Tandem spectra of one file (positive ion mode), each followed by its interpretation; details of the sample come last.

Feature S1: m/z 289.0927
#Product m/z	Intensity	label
127.0397	999	C6H7O3+
128.0437	61
109.0292	39
123.0443	32
81.0335	22
85.0285	19
97.0312	18
164.0692	17
176.9612	14
129.0453	12
Call: Composition C12H17O8+; not identified further. Confidence 1.00.

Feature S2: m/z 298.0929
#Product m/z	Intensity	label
163.0398	999	C9H7O3+
117.0345	517	C8H5O+
89.0391	515	C7H5+
135.0452	460	C8H7O2+
145.0295	414	C9H5O2+
164.0427	109
136.0490	84
107.0508	72	C7H7O+
77.0393	54	C6H5+
298.0945	52	C13H16NO7+ precursor
90.0422	48
118.0510	41	C4H8NO3+
146.0332	39
118.0372	32
79.0535	28
136.0616	19
63.0243	18
134.0387	11
137.0214	11
Call: Composition C13H16NO7+; not identified further. Confidence 0.98.

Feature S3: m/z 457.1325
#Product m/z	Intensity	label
457.1338	999	C18H26NaO12+ precursor
331.1018	316
138.0670	313
311.0738	137	C12H16NaO8+
149.0226	127	C6H6NaO3+
111.0554	105
297.0976	65
332.1058	45
185.0504	36
85.0288	26	C4H5O2+
139.0676	24
169.0097	23
243.0878	20	C11H15O6+
71.0516	16
179.9669	15
180.9626	14	C3HO9+
125.0596	14	C7H9O2+
58.0662	14
150.0226	13
86.0309	13
188.0723	13
158.0956	13
84.0844	12
179.0327	12
216.1058	11
164.0707	11
213.0396	11
312.0787	11
245.0395	10
163.0418	10
219.0680	10
111.8738	9
111.0889	9
136.0727	9
120.0455	9
129.1042	9
Call: Composition C18H26NaO12+; not identified further. Confidence 0.91.
